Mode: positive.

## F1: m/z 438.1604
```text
Ion at 85.0292, int. 205 = C4H5O2+
Ion at 86.0972, int. 156
Ion at 88.0400, int. 90
Ion at 97.0291, int. 82 = C5H5O2+
Ion at 127.0395, int. 110 = C6H7O3+
Ion at 132.1024, int. 254
Ion at 144.1024, int. 116
Ion at 145.0501, int. 74 = C6H9O4+
Ion at 210.1131, int. 218 = C11H16NO3+
Ion at 212.1289, int. 82 = C11H18NO3+
Ion at 230.1395, int. 476 = C11H20NO4+
Ion at 248.1500, int. 119 = C11H22NO5+ loss of C6H6O7
Ion at 258.1342, int. 708 = C12H20NO5+ loss of C5H8O7
Ion at 276.1450, int. 999 = C12H22NO6+ loss of C5H6O6
```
Tentative composition C17H28NO12+. Retention time: 4.9 min.

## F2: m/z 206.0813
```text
Ion at 55.0551, int. 18
Ion at 69.0343, int. 12
Ion at 83.0500, int. 141 = C5H7O+ loss of C6H5NO2
Ion at 95.0611, int. 47
Ion at 96.0451, int. 94 = C5H6NO+ loss of C6H6O2
Ion at 110.0718, int. 14
Ion at 111.0447, int. 999 = C6H7O2+ loss of C5H5NO
Ion at 112.0478, int. 10
Ion at 156.0773, int. 33
Ion at 158.1182, int. 10
Ion at 162.1032, int. 87
Ion at 206.0813, int. 106 = C11H12NO3+ (precursor)
```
The ion is C11H12NO3+. Retention time: 5.0 min.

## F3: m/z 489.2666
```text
Ion at 70.0660, int. 138 = C4H8N+
Ion at 84.0815, int. 198 = C5H10N+
Ion at 110.0721, int. 84 = C5H8N3+
Ion at 116.0711, int. 204 = C5H10NO2+
Ion at 129.1028, int. 449 = C6H13N2O+
Ion at 144.0660, int. 238 = C6H10NO3+
Ion at 173.0924, int. 122 = C7H13N2O3+
Ion at 195.1134, int. 999 = C10H15N2O2+
Ion at 218.1509, int. 300 = C9H20N3O3+
Ion at 240.1353, int. 211 = C11H18N3O3+
Ion at 284.1615, int. 192 = C13H22N3O4+
Ion at 383.1933, int. 128 = C17H27N4O6+ loss of C3H10N2O2
Ion at 471.1961, int. 81
Ion at 472.2421, int. 199 = C20H34N5O8+ loss of NH3
```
Ion C20H37N6O8+, likely [M+H]+ of C20H36N6O8; structure open. Retention time: 5.0 min.

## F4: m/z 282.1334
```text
Ion at 70.0659, int. 48
Ion at 84.0816, int. 26
Ion at 86.0971, int. 30
Ion at 97.0291, int. 26
Ion at 110.0720, int. 27
Ion at 121.0653, int. 900 = C8H9O+ loss of C6H11NO4
Ion at 144.0660, int. 64 = C6H10NO3+ loss of C8H10O2
Ion at 150.0916, int. 67 = C9H12NO+ loss of C5H8O4
Ion at 162.0768, int. 161 = C6H12NO4+ loss of C8H8O
Ion at 196.0608, int. 36
Ion at 236.0941, int. 26
Ion at 264.0764, int. 27
Ion at 264.1227, int. 147
Ion at 282.1341, int. 999 = C14H20NO5+ (precursor)
```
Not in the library, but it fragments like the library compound (O=C(O)C(O)C(O)C(O)C(O)CNCCc1ccc(O)cc1) offset by -34.0055 = -H2O2. So [M+H]+ of C14H19NO5. The scaffold is a hypothesis. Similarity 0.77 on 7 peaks. Retention time: 5.0 min.

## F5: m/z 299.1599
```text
Ion at 70.0659, int. 118 = C4H8N+
Ion at 97.0291, int. 60 = C5H5O2+
Ion at 121.0653, int. 384 = C8H9O+ loss of C6H14N2O4
Ion at 150.0918, int. 347 = C9H12NO+ loss of C5H11NO4
Ion at 155.0820, int. 158 = C7H11N2O2+ loss of C7H12O3
Ion at 162.0766, int. 74 = C6H12NO4+ loss of C8H11NO
Ion at 167.1185, int. 56 = C9H15N2O+ loss of C5H8O4
Ion at 209.0928, int. 161 = C10H13N2O3+ loss of C4H10O2
Ion at 253.1190, int. 127 = C12H17N2O4+ loss of C2H6O
Ion at 263.1034, int. 122
Ion at 264.1245, int. 78 = C14H18NO4+ loss of H2O + NH3
Ion at 281.1151, int. 78
Ion at 282.1345, int. 999 = C14H20NO5+ loss of NH3
Ion at 299.1615, int. 707 = C14H23N2O5+ (precursor)
```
The ion is C14H23N2O5+. Retention time: 5.0 min.

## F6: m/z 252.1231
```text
Ion at 69.0343, int. 50 = C4H5O+ loss of C9H13NO3
Ion at 70.0659, int. 208 = C4H8N+ loss of C9H10O4
Ion at 72.0816, int. 70 = C4H10N+ loss of C9H8O4
Ion at 84.0815, int. 79 = C5H10N+ loss of C8H8O4
Ion at 85.0292, int. 101 = C4H5O2+ loss of C9H13NO2
Ion at 86.0972, int. 118 = C5H12N+ loss of C8H6O4
Ion at 107.0498, int. 63 = C7H7O+ loss of C6H11NO3
Ion at 122.0606, int. 78 = C7H8NO+ loss of C6H10O3
Ion at 206.0816, int. 138 = C11H12NO3+ loss of C2H6O
Ion at 208.1326, int. 60
Ion at 216.1027, int. 63 = C13H14NO2+ loss of 2 H2O
Ion at 234.0772, int. 79
Ion at 234.1130, int. 315 = C13H16NO3+ loss of H2O
Ion at 252.1233, int. 999 = C13H18NO4+ (precursor)
```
Tentative composition C13H18NO4+. Retention time: 5.0 min.

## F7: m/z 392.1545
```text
Ion at 72.0816, int. 221 = C4H10N+
Ion at 85.0292, int. 199 = C4H5O2+
Ion at 86.0608, int. 463 = C4H8NO+
Ion at 86.0973, int. 247 = C5H12N+
Ion at 97.0292, int. 187 = C5H5O2+
Ion at 98.0608, int. 243 = C5H8NO+
Ion at 118.0505, int. 172 = C4H8NO3+
Ion at 130.0868, int. 999 = C6H12NO2+
Ion at 182.0818, int. 630 = C9H12NO3+
Ion at 194.0818, int. 582 = C10H12NO3+ loss of C6H14O7
Ion at 212.0925, int. 409 = C10H14NO4+ loss of C6H12O6
Ion at 217.1190, int. 516
Ion at 230.1029, int. 195 = C10H16NO5+ loss of C6H10O5
Ion at 230.1394, int. 947 = C11H20NO4+ loss of C5H6O6
```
Tentative composition C16H26NO10+. Retention time: 5.0 min.

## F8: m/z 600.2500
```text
Ion at 85.0292, int. 279 = C4H5O2+
Ion at 86.0971, int. 90 = C5H12N+
Ion at 97.0292, int. 93 = C5H5O2+
Ion at 127.0393, int. 119 = C6H7O3+
Ion at 132.1025, int. 165 = C6H14NO2+
Ion at 144.1028, int. 79 = C7H14NO2+
Ion at 145.0500, int. 99 = C6H9O4+
Ion at 210.1131, int. 200 = C11H16NO3+
Ion at 230.1395, int. 301 = C11H20NO4+
Ion at 248.1494, int. 106 = C11H22NO5+
Ion at 258.1343, int. 507 = C12H20NO5+
Ion at 276.1451, int. 999 = C12H22NO6+
Ion at 438.2029, int. 74
Ion at 600.2452, int. 74
```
The ion is C24H42NO16+. Retention time: 5.0 min.

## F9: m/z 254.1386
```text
Ion at 70.0659, int. 275 = C4H8N+ loss of C9H12O4
Ion at 86.0608, int. 141 = C4H8NO+ loss of C9H12O3
Ion at 88.0764, int. 235 = C4H10NO+ loss of C9H10O3
Ion at 125.0603, int. 98 = C7H9O2+ loss of C6H11NO2
Ion at 166.0867, int. 252 = C9H12NO2+ loss of C4H8O2
Ion at 176.1075, int. 909 = C11H14NO+ loss of C2H6O3
Ion at 177.1028, int. 118
Ion at 194.1304, int. 341 = C12H18O2+•
Ion at 195.1133, int. 406
Ion at 208.0977, int. 189 = C11H14NO3+ loss of C2H6O
Ion at 236.0926, int. 94
Ion at 236.1285, int. 305 = C13H18NO3+ loss of H2O
Ion at 237.1230, int. 217
Ion at 254.1384, int. 999 = C13H20NO4+ (precursor)
```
The ion is C13H20NO4+. Retention time: 5.0 min.

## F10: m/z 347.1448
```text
Ion at 187.0870, int. 78 = C11H11N2O+ loss of C3H12O7
Ion at 191.0820, int. 186
Ion at 197.1285, int. 75 = C10H17N2O2+ loss of C4H6O6
Ion at 209.0927, int. 156 = C10H13N2O3+ loss of C4H10O5
Ion at 215.0822, int. 188 = C12H11N2O2+ loss of C2H12O6
Ion at 223.1080, int. 93 = C11H15N2O3+ loss of C3H8O5
Ion at 227.1034, int. 478 = C10H15N2O4+ loss of C4H8O4
Ion at 233.0929, int. 308 = C12H13N2O3+ loss of C2H10O5
Ion at 251.1031, int. 336 = C12H15N2O4+ loss of C2H8O4
Ion at 269.1138, int. 326 = C12H17N2O5+ loss of C2H6O3
Ion at 287.1247, int. 542 = C12H19N2O6+ loss of C2H4O2
Ion at 311.1250, int. 158 = C14H19N2O6+ loss of 2 H2O
Ion at 329.1353, int. 999 = C14H21N2O7+ loss of H2O
Ion at 347.1450, int. 381 = C14H23N2O8+ (precursor)
```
Ion C14H23N2O8+, likely [M+H]+ of C14H22N2O8; structure open. Retention time: 5.0 min.

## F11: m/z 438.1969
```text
Ion at 85.0291, int. 205 = C4H5O2+
Ion at 86.0972, int. 167 = C5H12N+
Ion at 88.0400, int. 94 = C3H6NO2+
Ion at 97.0291, int. 86 = C5H5O2+
Ion at 127.0395, int. 114 = C6H7O3+
Ion at 132.1023, int. 254 = C6H14NO2+
Ion at 144.1023, int. 122 = C7H14NO2+
Ion at 145.0500, int. 79 = C6H9O4+
Ion at 210.1131, int. 238 = C11H16NO3+
Ion at 212.1287, int. 77 = C11H18NO3+
Ion at 230.1395, int. 475 = C11H20NO4+
Ion at 248.1500, int. 121 = C11H22NO5+ loss of C7H10O6
Ion at 258.1342, int. 748 = C12H20NO5+ loss of C6H12O6
Ion at 276.1450, int. 999 = C12H22NO6+ loss of C6H10O5
```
The ion is C18H32NO11+. Retention time: 5.0 min.
Structure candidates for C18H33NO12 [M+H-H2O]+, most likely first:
- CC(C)CC(NCC1(O)OC(CO)C(OC2OC(CO)C(O)C(O)C2O)C1O)C(=O)O, p=0.10
- CC(C)CC(NCC1(O)OCC(O)C(OC2OC(CO)C(O)C(O)C2O)C1O)C(=O)O, p=0.04
- none of these, p=0.86

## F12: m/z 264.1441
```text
Ion at 70.0660, int. 65
Ion at 73.0292, int. 72
Ion at 86.0972, int. 245 = C5H12N+ loss of C6H10O6
Ion at 97.0291, int. 76 = C5H5O2+ loss of C6H17NO4
Ion at 115.0396, int. 78
Ion at 131.0583, int. 101
Ion at 132.1025, int. 128 = C6H14NO2+ loss of C5H8O4
Ion at 133.0500, int. 50
Ion at 144.1024, int. 61 = C7H14NO2+ loss of C4H8O4
Ion at 182.1181, int. 112 = C10H16NO2+ loss of CH6O4
Ion at 200.1286, int. 999 = C10H18NO3+ loss of CH2O2 + H2O
Ion at 218.1395, int. 438 = C10H20NO4+ loss of CH2O2
Ion at 228.1240, int. 539 = C11H18NO4+ loss of 2 H2O
Ion at 246.1345, int. 675 = C11H20NO5+ loss of H2O
```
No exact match. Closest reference: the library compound, CC(C)CC(NC(C=O)C(O)C(O)C(O)CO)C(=O)O ([M+H]+ 294.1547), shifted by -30.0106 (-CH2O). Likely C11H21NO6, observed as [M+H]+. The formula is firmer than the structure. Retention time: 5.0 min.

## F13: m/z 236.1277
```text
Ion at 70.0659, int. 302 = C4H8N+ loss of C9H10O3
Ion at 72.0816, int. 65 = C4H10N+ loss of C9H8O3
Ion at 84.0815, int. 77 = C5H10N+ loss of C8H8O3
Ion at 86.0608, int. 130 = C4H8NO+ loss of C9H10O2
Ion at 86.0972, int. 185 = C5H12N+ loss of C8H6O3
Ion at 100.0763, int. 287 = C5H10NO+ loss of C8H8O2
Ion at 137.0602, int. 69 = C8H9O2+ loss of C5H9NO
Ion at 151.0759, int. 69 = C9H11O2+ loss of C4H7NO
Ion at 165.0790, int. 107 = C9H11NO2+•
Ion at 176.1077, int. 139 = C11H14NO+ loss of C2H4O2
Ion at 190.0873, int. 64 = C11H12NO2+ loss of C2H6O
Ion at 218.0809, int. 99
Ion at 219.0776, int. 80
Ion at 236.1284, int. 999 = C13H18NO3+ (precursor)
```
Tentative composition C13H18NO3+. Retention time: 5.0 min.

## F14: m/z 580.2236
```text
Ion at 57.0342, int. 122 = C3H5O+
Ion at 69.0342, int. 63 = C4H5O+
Ion at 73.0292, int. 428 = C3H5O2+
Ion at 85.0292, int. 145 = C4H5O2+
Ion at 86.0969, int. 63 = C5H12N+
Ion at 97.0290, int. 394 = C5H5O2+
Ion at 110.0717, int. 85
Ion at 115.0395, int. 273 = C5H7O3+
Ion at 133.0498, int. 85 = C5H9O4+
Ion at 166.0867, int. 612 = C9H12NO2+
Ion at 184.0975, int. 999 = C9H14NO3+
Ion at 316.1404, int. 148 = C14H22NO7+
Ion at 562.2121, int. 61
Ion at 580.2179, int. 172
```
Tentative composition C24H38NO15+. Retention time: 5.0 min.

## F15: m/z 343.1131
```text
Ion at 70.0659, int. 336 = C4H8N+
Ion at 72.0815, int. 54 = C4H10N+
Ion at 97.0291, int. 38
Ion at 147.0768, int. 48 = C5H11N2O3+ loss of C9H8O5
Ion at 168.0660, int. 999 = C8H10NO3+ loss of C6H9NO5
Ion at 169.1341, int. 376
Ion at 196.0610, int. 134 = C9H10NO4+ loss of C5H9NO4
Ion at 197.1290, int. 132 = C10H17N2O2+ loss of C4H2O6
Ion at 244.1299, int. 282
Ion at 247.1297, int. 55
Ion at 297.1092, int. 354 = C13H17N2O6+ loss of CH2O2
Ion at 325.1034, int. 94
Ion at 325.1432, int. 35
Ion at 343.1130, int. 455 = C14H19N2O8+ (precursor)
```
The ion is C14H19N2O8+. Retention time: 5.0 min.

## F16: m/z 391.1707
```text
Ion at 70.0660, int. 165 = C4H8N+
Ion at 86.0971, int. 315 = C5H12N+
Ion at 130.0867, int. 337 = C6H12NO2+
Ion at 144.1024, int. 289 = C7H14NO2+
Ion at 182.0816, int. 173 = C9H12NO3+
Ion at 196.0971, int. 329 = C10H14NO3+ loss of C6H13NO6
Ion at 223.1084, int. 401 = C11H15N2O3+ loss of C5H12O6
Ion at 229.1189, int. 349 = C10H17N2O4+ loss of C6H10O5
Ion at 230.1396, int. 267 = C11H20NO4+ loss of C5H7NO5
Ion at 255.1349, int. 354 = C12H19N2O4+ loss of C4H8O5
Ion at 325.1401, int. 439 = C15H21N2O6+ loss of CH6O3
Ion at 337.1401, int. 415 = C16H21N2O6+ loss of 3 H2O
Ion at 355.1508, int. 918 = C16H23N2O7+ loss of 2 H2O
Ion at 373.1616, int. 999 = C16H25N2O8+ loss of H2O
```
Ion C16H27N2O9+, likely [M+H]+ of C16H26N2O9; structure open. Retention time: 5.0 min.

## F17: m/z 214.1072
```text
Ion at 97.0290, int. 91 = C5H5O2+ loss of C5H11NO2
Ion at 136.0760, int. 999 = C8H10NO+ loss of C2H6O3
Ion at 143.0581, int. 122
Ion at 150.0917, int. 124 = C9H12NO+ loss of CH2O2 + H2O
Ion at 152.0709, int. 90 = C8H10NO2+ loss of C2H6O2
Ion at 154.0866, int. 78 = C8H12NO2+ loss of C2H4O2
Ion at 156.0772, int. 50
Ion at 166.0868, int. 108 = C9H12NO2+ loss of CH4O2
Ion at 172.0972, int. 52 = C8H14NO3+ loss of C2H2O
Ion at 178.0870, int. 235 = C10H12NO2+ loss of 2 H2O
Ion at 196.0610, int. 48
Ion at 196.0974, int. 626 = C10H14NO3+ loss of H2O
Ion at 197.0920, int. 68
Ion at 214.1072, int. 906 = C10H16NO4+ (precursor)
```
The ion is C10H16NO4+. Retention time: 5.0 min.

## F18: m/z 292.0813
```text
Ion at 70.0659, int. 106 = C4H8N+
Ion at 86.0609, int. 69 = C4H8NO+
Ion at 130.0504, int. 76 = C5H8NO3+ loss of C9H6O3
Ion at 144.1024, int. 207
Ion at 145.1059, int. 230
Ion at 184.0767, int. 114 = C12H10NO+ loss of C2H4O5
Ion at 212.0713, int. 101 = C13H10NO2+ loss of CH4O4
Ion at 216.0663, int. 109 = C12H10NO3+ loss of C2H4O3
Ion at 245.0689, int. 166 = C13H11NO4+•
Ion at 246.0750, int. 203
Ion at 256.0604, int. 105
Ion at 274.0716, int. 999 = C14H12NO5+ loss of H2O
Ion at 275.0752, int. 67
Ion at 292.0825, int. 284 = C14H14NO6+ (precursor)
```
Ion C14H14NO6+, likely [M+H]+ of C14H13NO6; structure open. Retention time: 5.0 min.

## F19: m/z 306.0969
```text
Ion at 70.0659, int. 188 = C4H8N+
Ion at 72.0816, int. 115 = C4H10N+
Ion at 81.0343, int. 114 = C5H5O+
Ion at 97.0292, int. 112 = C5H5O2+
Ion at 162.0554, int. 638 = C9H8NO2+ loss of C6H8O4
Ion at 200.0711, int. 109 = C12H10NO2+ loss of C3H6O4
Ion at 206.0453, int. 175 = C10H8NO4+ loss of C5H8O2
Ion at 214.0869, int. 106 = C13H12NO2+ loss of C2H4O4
Ion at 227.0709, int. 408 = C14H11O3+ loss of CH5NO3
Ion at 242.0817, int. 999 = C14H12NO3+ loss of CH2O2 + H2O
Ion at 260.0914, int. 224
Ion at 270.0752, int. 173
Ion at 271.0601, int. 198
Ion at 288.0863, int. 790
```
Ion C15H16NO6+, likely [M+H]+ of C15H15NO6; structure open. Retention time: 5.0 min.

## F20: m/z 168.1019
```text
Ion at 55.0186, int. 16
Ion at 91.0549, int. 16
Ion at 93.0706, int. 20
Ion at 105.0705, int. 119 = C8H9+ loss of CH5NO2
Ion at 107.0498, int. 355 = C7H7O+ loss of C2H7NO
Ion at 121.0652, int. 999 = C8H9O+ loss of CH5NO
Ion at 122.0602, int. 16
Ion at 126.0554, int. 19
Ion at 133.0652, int. 73 = C9H9O+ loss of H2O + NH3
Ion at 140.0711, int. 47 = C7H10NO2+ loss of C2H4
Ion at 150.0552, int. 81
Ion at 150.0917, int. 52 = C9H12NO+ loss of H2O
Ion at 151.0756, int. 459 = C9H11O2+ loss of NH3
Ion at 168.1024, int. 204 = C9H14NO2+ (precursor)
```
The ion is C9H14NO2+. Retention time: 5.0 min.

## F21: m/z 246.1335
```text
Ion at 72.0816, int. 89 = C4H10N+ loss of C7H10O5
Ion at 86.0972, int. 531 = C5H12N+ loss of C6H8O5
Ion at 131.0582, int. 182
Ion at 156.0658, int. 70 = C7H10NO3+ loss of C4H10O2
Ion at 174.1029, int. 78
Ion at 182.0818, int. 185 = C9H12NO3+ loss of C2H8O2
Ion at 182.1181, int. 182 = C10H16NO2+ loss of CH2O2 + H2O
Ion at 184.0610, int. 116 = C8H10NO4+ loss of C3H10O
Ion at 200.0935, int. 471 = C9H14NO4+ loss of C2H6O
Ion at 200.1283, int. 999 = C10H18NO3+ loss of CH2O2
Ion at 218.1393, int. 117 = C10H20NO4+ loss of CO
Ion at 228.0887, int. 272
Ion at 228.1254, int. 453
Ion at 246.1358, int. 357 = C11H20NO5+ (precursor)
```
The ion is C11H20NO5+. Likely class: Carboxylic acids and derivatives. Retention time: 5.1 min.

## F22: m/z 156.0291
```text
Ion at 82.0660, int. 8
Ion at 84.0449, int. 7
Ion at 110.0244, int. 6
Ion at 110.0606, int. 15
Ion at 110.0717, int. 32
Ion at 128.0347, int. 155 = C5H6NO3+ loss of CO
Ion at 128.0709, int. 22
Ion at 133.0081, int. 10
Ion at 138.0190, int. 390 = C6H4NO3+ loss of H2O
Ion at 138.0745, int. 17
Ion at 156.0294, int. 999 = C6H6NO4+ (precursor)
```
Ion C6H6NO4+, likely [M+H]+ of C6H5NO4; structure open. Retention time: 5.1 min.

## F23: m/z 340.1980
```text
Ion at 70.0659, int. 292 = C4H8N+
Ion at 81.0342, int. 62 = C5H5O+
Ion at 86.0971, int. 107 = C5H12N+
Ion at 98.9849, int. 60
Ion at 109.0289, int. 52 = C6H5O2+
Ion at 110.0719, int. 219 = C5H8N3+
Ion at 115.0872, int. 73 = C5H11N2O+
Ion at 156.0772, int. 999 = C6H10N3O2+ loss of C9H16N2O2
Ion at 157.1340, int. 203 = C8H17N2O+ loss of C7H9N3O3
Ion at 198.1245, int. 84 = C9H16N3O2+ loss of C6H10N2O2
Ion at 207.1132, int. 45 = C11H15N2O2+ loss of C4H11N3O2
Ion at 226.1192, int. 212 = C10H16N3O3+ loss of C5H10N2O
Ion at 269.1614, int. 40
Ion at 322.1351, int. 93
```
Ion C15H26N5O4+, likely [M+H]+ of C15H25N5O4; structure open. Retention time: 5.1 min.

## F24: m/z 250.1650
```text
Ion at 70.0660, int. 114 = C4H8N+ loss of C7H16O5
Ion at 72.0816, int. 70 = C4H10N+ loss of C7H14O5
Ion at 84.0815, int. 71 = C5H10N+ loss of C6H14O5
Ion at 86.0972, int. 113 = C5H12N+ loss of C6H12O5
Ion at 97.0292, int. 73 = C5H5O2+ loss of C6H19NO3
Ion at 122.0606, int. 81 = C7H8NO+ loss of C4H16O4
Ion at 142.1236, int. 72 = C8H16NO+ loss of C3H8O4
Ion at 191.0820, int. 63
Ion at 204.0656, int. 187
Ion at 205.0981, int. 67
Ion at 206.0820, int. 240
Ion at 232.0841, int. 127
Ion at 232.1554, int. 999 = C11H22NO4+ loss of H2O
Ion at 233.0932, int. 281
```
Ion C11H24NO5+, likely [M+H]+ of C11H23NO5; structure open. Retention time: 5.1 min.

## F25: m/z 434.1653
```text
Ion at 70.0660, int. 201 = C4H8N+
Ion at 86.0972, int. 140 = C5H12N+
Ion at 130.0867, int. 578 = C6H12NO2+
Ion at 166.0867, int. 147 = C9H12NO2+
Ion at 194.0818, int. 119 = C10H12NO3+
Ion at 254.1026, int. 154 = C12H16NO5+ loss of C6H12O6
Ion at 266.1036, int. 123 = C13H16NO5+ loss of C5H12O6
Ion at 310.1298, int. 264 = C15H20NO6+ loss of C3H8O5
Ion at 328.1398, int. 587 = C15H22NO7+ loss of C3H6O4
Ion at 338.1240, int. 244 = C16H20NO7+ loss of C2H8O4
Ion at 356.1346, int. 673 = C16H22NO8+ loss of C2H6O3
Ion at 398.1451, int. 259 = C18H24NO9+ loss of 2 H2O
Ion at 416.1558, int. 770 = C18H26NO10+ loss of H2O
Ion at 434.1662, int. 999 = C18H28NO11+ (precursor)
```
Level 4: C18H28NO11+. Retention time: 5.1 min.

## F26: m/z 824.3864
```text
Ion at 126.0554, int. 130 = C6H8NO2+
Ion at 129.1026, int. 235 = C6H13N2O+
Ion at 138.0555, int. 205 = C7H8NO2+
Ion at 144.0658, int. 157 = C6H10NO3+
Ion at 147.1132, int. 256 = C6H15N2O2+
Ion at 168.0658, int. 125 = C8H10NO3+
Ion at 195.1135, int. 197 = C10H15N2O2+
Ion at 204.0873, int. 185 = C8H14NO5+
Ion at 213.1238, int. 144 = C10H17N2O3+
Ion at 258.1451, int. 283 = C11H20N3O4+
Ion at 275.1736, int. 114 = C11H23N4O4+
Ion at 320.1610, int. 123
Ion at 401.2040, int. 313
Ion at 418.2316, int. 999
```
Ion C33H58N7O17+, likely [M+H]+ of C33H57N7O17; structure open. Likely class: Saccharolipids. Retention time: 5.1 min.
Structure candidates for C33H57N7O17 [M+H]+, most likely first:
- (NAG)(NAM)-AqK, CC(=O)NC1C(OC2C(CO)OC(O)C(NC(C)=O)C2OC(C)C(=O)NC(C)C(=O)NC(CCC(=O)NC(CCCCN)C(=O)O)C(N)=O)OC(CO)C(O)C1O (in silico), p=0.10
- CC(=O)NC1C(O)OC(CO)C(OC2OC(CO)C(O)C(OC(C)C(=O)NC(C)C(=O)NC(CCC(=O)NC(CCCCN)C(=O)O)C(N)=O)C2NC(C)=O)C1O, p=0.06
- none of these, p=0.84

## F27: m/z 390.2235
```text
Ion at 72.0815, int. 68 = C4H10N+
Ion at 86.0972, int. 57 = C5H12N+
Ion at 147.0765, int. 46 = C5H11N2O3+
Ion at 181.1340, int. 503 = C10H17N2O+
Ion at 209.1290, int. 793 = C11H17N2O2+ loss of C6H15NO5
Ion at 211.1447, int. 160 = C11H19N2O2+ loss of C6H13NO5
Ion at 228.1717, int. 119 = C11H22N3O2+ loss of C6H10O5
Ion at 229.1191, int. 61 = C10H17N2O4+ loss of C7H15NO3
Ion at 306.1820, int. 999 = C16H24N3O3+ loss of CH8O4
Ion at 318.1822, int. 171 = C17H24N3O3+ loss of H8O4
Ion at 336.1927, int. 312 = C17H26N3O4+ loss of 3 H2O
Ion at 354.2035, int. 215 = C17H28N3O5+ loss of 2 H2O
Ion at 372.2146, int. 110 = C17H30N3O6+ loss of H2O
Ion at 390.2241, int. 64 = C17H32N3O7+ (precursor)
```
Ion C17H32N3O7+, likely [M+H]+ of C17H31N3O7; structure open. Retention time: 5.1 min.

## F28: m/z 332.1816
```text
Ion at 70.0659, int. 246 = C4H8N+
Ion at 72.0816, int. 999 = C4H10N+
Ion at 84.0452, int. 73 = C4H6NO+
Ion at 111.0446, int. 206 = C6H7O2+
Ion at 148.0510, int. 139 = C7H6N3O+ loss of C7H20O5
Ion at 158.1178, int. 105 = C8H16NO2+ loss of C6H10N2O4
Ion at 170.0815, int. 88 = C8H12NO3+ loss of C6H14N2O3
Ion at 171.1497, int. 772 = C9H19N2O+ loss of C5H7NO5
Ion at 199.1445, int. 139 = C10H19N2O2+ loss of C4H7NO4
Ion at 200.0919, int. 76 = C9H14NO4+ loss of C5H12N2O2
Ion at 233.1138, int. 115 = C9H17N2O5+ loss of C5H9NO
Ion at 268.1296, int. 89 = C12H18N3O4+ loss of C2H8O2
Ion at 286.1401, int. 149 = C12H20N3O5+ loss of C2H6O
Ion at 314.1232, int. 210
```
Ion C14H26N3O6+, likely [M+H]+ of C14H25N3O6; structure open. Retention time: 5.1 min.

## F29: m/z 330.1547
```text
Ion at 70.0659, int. 258 = C4H8N+
Ion at 72.0816, int. 186 = C4H10N+
Ion at 81.0344, int. 132 = C5H5O+
Ion at 84.0815, int. 202 = C5H10N+
Ion at 86.0972, int. 271 = C5H12N+
Ion at 97.0291, int. 125 = C5H5O2+
Ion at 121.0654, int. 268 = C8H9O+
Ion at 130.0504, int. 128 = C5H8NO3+
Ion at 150.0918, int. 563 = C9H12NO+ loss of C6H12O6
Ion at 168.1025, int. 999 = C9H14NO2+ loss of C6H10O5
Ion at 294.1364, int. 131
Ion at 312.1461, int. 480 = C15H22NO6+ loss of H2O
Ion at 313.1429, int. 130
Ion at 330.1562, int. 833 = C15H24NO7+ (precursor)
```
The ion is C15H24NO7+. Retention time: 5.1 min.

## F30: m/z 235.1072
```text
Ion at 69.0344, int. 68 = C4H5O+ loss of C8H10N2O2
Ion at 70.0660, int. 173 = C4H8N+ loss of C8H7NO3
Ion at 72.0816, int. 155 = C4H10N+ loss of C8H5NO3
Ion at 84.0816, int. 88 = C5H10N+ loss of C7H5NO3
Ion at 86.0972, int. 356
Ion at 96.0451, int. 80 = C5H6NO+ loss of C7H9NO2
Ion at 97.0291, int. 108 = C5H5O2+ loss of C7H10N2O
Ion at 109.0290, int. 73 = C6H5O2+ loss of C6H10N2O
Ion at 110.0719, int. 141
Ion at 111.0446, int. 192 = C6H7O2+ loss of C6H8N2O
Ion at 123.0446, int. 118 = C7H7O2+ loss of C5H8N2O
Ion at 156.0773, int. 303
Ion at 176.1076, int. 431 = C11H14NO+ loss of CHNO2
Ion at 235.1091, int. 999 = C12H15N2O3+ (precursor)
```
The ion is C12H15N2O3+. Retention time: 5.1 min.

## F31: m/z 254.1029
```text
Ion at 70.0659, int. 67 = C4H8N+ loss of C8H8O5
Ion at 86.0608, int. 154 = C4H8NO+ loss of C8H8O4
Ion at 87.0686, int. 82
Ion at 88.0764, int. 999 = C4H10NO+ loss of C8H6O4
Ion at 113.0603, int. 255 = C6H9O2+ loss of C6H7NO3
Ion at 123.0446, int. 46 = C7H7O2+ loss of C5H9NO3
Ion at 124.0762, int. 51 = C7H10NO+ loss of C5H6O4
Ion at 125.0603, int. 518 = C7H9O2+ loss of C5H7NO3
Ion at 130.0868, int. 116 = C6H12NO2+ loss of C6H4O3
Ion at 166.0868, int. 340 = C9H12NO2+ loss of C3H4O3
Ion at 167.0708, int. 309 = C9H11O3+ loss of C3H5NO2
Ion at 176.1076, int. 351 = C11H14NO+ loss of CH2O4
Ion at 218.1185, int. 144
Ion at 236.1288, int. 150
```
Ion C12H16NO5+, likely [M+H]+ of C12H15NO5; structure open. Retention time: 5.1 min.

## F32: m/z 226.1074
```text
Ion at 70.0659, int. 269 = C4H8N+ loss of C7H8O4
Ion at 84.0451, int. 134 = C4H6NO+ loss of C7H10O3
Ion at 87.0448, int. 210 = C4H7O2+ loss of C7H9NO2
Ion at 96.0451, int. 151 = C5H6NO+ loss of C6H10O3
Ion at 97.0291, int. 355 = C5H5O2+ loss of C6H11NO2
Ion at 122.0605, int. 357 = C7H8NO+ loss of C4H8O3
Ion at 130.0503, int. 335 = C5H8NO3+ loss of C6H8O
Ion at 138.0554, int. 324 = C7H8NO2+ loss of C4H8O2
Ion at 166.0864, int. 107 = C9H12NO2+ loss of C2H4O2
Ion at 180.0659, int. 369 = C9H10NO3+ loss of C2H6O
Ion at 181.0974, int. 150
Ion at 208.0975, int. 999 = C11H14NO3+ loss of H2O
Ion at 209.0924, int. 350
Ion at 226.1084, int. 871 = C11H16NO4+ (precursor)
```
The ion is C11H16NO4+. Retention time: 5.2 min.

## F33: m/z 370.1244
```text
Ion at 70.0659, int. 104 = C4H8N+
Ion at 84.0451, int. 999 = C4H6NO+
Ion at 102.0556, int. 625 = C4H8NO2+
Ion at 129.0662, int. 83 = C5H9N2O2+
Ion at 130.0503, int. 233 = C5H8NO3+
Ion at 167.0823, int. 160 = C8H11N2O2+
Ion at 195.0768, int. 328 = C9H11N2O3+ loss of C6H9NO5
Ion at 213.0877, int. 253 = C9H13N2O4+ loss of C6H7NO4
Ion at 223.0723, int. 127 = C10H11N2O4+ loss of C5H9NO4
Ion at 241.0825, int. 960 = C10H13N2O5+ loss of C5H7NO3
Ion at 259.0924, int. 114
Ion at 306.1086, int. 92
Ion at 324.1235, int. 117
Ion at 352.1448, int. 90
```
The ion is C15H20N3O8+. Retention time: 5.2 min.

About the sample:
Source given for the study: cereal vinegar sediment (food)
Mass spectrometer: Q Exactive HF-X
Preparation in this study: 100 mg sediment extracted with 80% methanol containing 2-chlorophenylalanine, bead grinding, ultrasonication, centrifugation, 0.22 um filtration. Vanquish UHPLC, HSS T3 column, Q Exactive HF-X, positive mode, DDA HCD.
Run details: method: positive mode, HSS T3, Q Exactive HF-X; material: cereal vinegar sediment; extract: 80% methanol
Dataset: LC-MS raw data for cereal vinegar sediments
